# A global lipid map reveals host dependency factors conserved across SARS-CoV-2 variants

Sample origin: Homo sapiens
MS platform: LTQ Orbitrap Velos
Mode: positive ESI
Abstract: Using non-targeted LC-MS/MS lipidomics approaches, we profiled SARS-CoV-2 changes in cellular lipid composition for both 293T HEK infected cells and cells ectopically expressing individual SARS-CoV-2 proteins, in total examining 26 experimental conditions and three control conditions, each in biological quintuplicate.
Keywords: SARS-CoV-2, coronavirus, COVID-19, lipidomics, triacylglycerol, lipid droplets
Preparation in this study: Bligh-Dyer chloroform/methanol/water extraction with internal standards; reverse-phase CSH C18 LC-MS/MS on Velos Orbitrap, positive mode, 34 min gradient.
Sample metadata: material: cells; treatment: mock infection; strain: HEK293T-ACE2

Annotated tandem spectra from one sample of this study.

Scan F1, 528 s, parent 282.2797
LARGE, above 20% of base peak | 282.2798 [C18H36NO+ (precursor)]
SMALL, below 20% | 95.0856 [C7H11+] 97.1013 [C7H13+] 100.0758 [C5H10NO+] 109.1013 [C8H13+] 111.0806 [C7H11O+] 111.1170 [C8H15+] 114.0916 [C6H12NO+] 121.1014 [C9H13+] 128.1071 [C7H14NO+] 135.1172 [C10H15+] 139.1122 [C9H15O+] 142.1230 [C8H16NO+] 149.1328 [C11H17+] 156.1387 [C9H18NO+] 163.1484 170.1544 [C10H20NO+] 177.1642 184.1701 [C11H22NO+ (loss of C7H14)] 198.1861 [C12H24NO+ (loss of C6H12)] 247.2428 [C18H31+ (loss of H2O + NH3)] 265.2533 [C18H33O+ (loss of NH3)]
FA 18:1 amide, C18H35NO, [M+H]+ (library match). Belongs to fatty acid amide.

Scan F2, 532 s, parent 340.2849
LARGE, above 20% of base peak | 95.0856 [C7H11+] 114.0552 [C5H8NO2+] 121.1015 [C9H13+] 135.1174 [C10H15+] 211.2056 [C14H27O+] 308.2600 [C19H34NO2+ (loss of CH4O)] 310.2742 [C19H36NO2+ (loss of CH2O)] 322.2751 [C20H36NO2+ (loss of H2O)]
SMALL, below 20% | 93.0699 [C7H9+] 97.1014 [C7H13+] 100.0396 [C4H6NO2+] 107.0858 [C8H11+] 109.1015 [C8H13+] 111.1170 [C8H15+] 118.0502 [C4H8NO3+] 123.1170 [C9H15+] 140.0714 [C7H10NO2+] 165.1649 [C12H21+] 247.2431 [C18H31+ (loss of C2H7NO3)] 265.2532 [C18H33O+ (loss of C2H5NO2)] 290.2492 [C19H32NO+ (loss of CH6O2)] 306.2851
Ion formula C20H38NO3+; adduct and structure open.

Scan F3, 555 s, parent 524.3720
LARGE, above 20% of base peak | 104.1072 [C5H14NO+] 184.0740 [C5H15NO4P+] 524.3730 [C26H55NO7P+ (precursor)]
SMALL, below 20% | 341.3065 506.3615 [C26H53NO6P+ (loss of H2O)]
Fragments are those of a lysophosphatidylcholine. Mass fits LPC 18:0, C26H54NO7P, as [M+H]+. The spectrum gives chain length, not branching or attachment site.

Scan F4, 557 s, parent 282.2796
LARGE, above 20% of base peak | 282.2798 [C18H36NO+ (precursor)]
SMALL, below 20% | 95.0857 [C7H11+] 97.1013 [C7H13+] 100.0758 [C5H10NO+] 109.1013 [C8H13+] 111.0807 [C7H11O+] 111.1169 [C8H15+] 114.0914 [C6H12NO+] 121.1014 [C9H13+] 123.1172 [C9H15+] 125.0963 [C8H13O+] 125.1328 [C9H17+] 128.1072 [C7H14NO+] 135.1169 [C10H15+] 142.1230 [C8H16NO+] 149.1328 [C11H17+] 156.1385 [C9H18NO+] 163.1485 170.1543 [C10H20NO+] 184.1704 [C11H22NO+ (loss of C7H14)] 247.2427 [C18H31+ (loss of H2O + NH3)] 265.2534 [C18H33O+ (loss of NH3)]
Lipid FA 18:1 amide (C18H35NO, [M+H]+), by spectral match. (fatty acid amide)

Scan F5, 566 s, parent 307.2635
LARGE, above 20% of base peak | 307.2630 [C20H35O2+ (precursor)]
SMALL, below 20% | 93.0702 [C7H9+] 95.0858 [C7H11+] 99.0444 [C5H7O2+] 109.1016 [C8H13+] 111.8659 119.0854 [C9H11+] 120.9422 121.1011 [C9H13+] 123.1175 [C9H15+] 133.1012 [C10H13+] 137.1329 [C10H17+] 149.1336 [C11H17+] 151.1488 [C11H19+] 158.2030 161.1334 [C12H17+] 163.1491 [C12H19+] 175.1489 [C13H19+] 236.2382 237.2407 245.2265 [C18H29+ (loss of C2H6O2)] 304.8460
Ion formula C20H35O2+; adduct and structure open.

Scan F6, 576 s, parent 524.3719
LARGE, above 20% of base peak | 104.1070 [C5H14NO+] 184.0736 [C5H15NO4P+] 524.3715 [C26H55NO7P+ (precursor)]
SMALL, below 20% | 258.1108 341.3051 506.3609 [C26H53NO6P+ (loss of H2O)]
LPC 18:0, C26H54NO7P, [M+H]+; lysophosphatidylcholine by its class-specific fragments. The spectrum gives chain length, not branching or attachment site.

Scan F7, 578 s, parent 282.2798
LARGE, above 20% of base peak | 282.2799 [C18H36NO+ (precursor)]
SMALL, below 20% | 95.0856 [C7H11+] 97.0649 [C6H9O+] 97.1013 [C7H13+] 100.0758 [C5H10NO+] 109.1014 [C8H13+] 111.0808 [C7H11O+] 111.1170 [C8H15+] 114.0916 [C6H12NO+] 121.1014 [C9H13+] 123.1172 [C9H15+] 128.1072 [C7H14NO+] 135.1171 [C10H15+] 142.1230 [C8H16NO+] 149.1328 [C11H17+] 156.1389 [C9H18NO+] 163.1485 170.1545 [C10H20NO+] 177.1642 184.1702 [C11H22NO+ (loss of C7H14)] 247.2428 [C18H31+ (loss of H2O + NH3)] 265.2534 [C18H33O+ (loss of NH3)]
Lipid FA 18:1 amide (C18H35NO, [M+H]+), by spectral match. The chain is known only by its carbons and double bonds. Compound class: fatty acid amide.

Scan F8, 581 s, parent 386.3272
LARGE, above 20% of base peak | 297.2796 [C19H37O2+ (loss of C3H7NO2)]
SMALL, below 20% | 163.8753 177.8014 208.9729 213.9214 215.7786 283.2543 300.8473 307.2651 342.0820 353.3436
Ion formula C22H44NO4+; adduct and structure open. Likely class: Fatty Acyls.
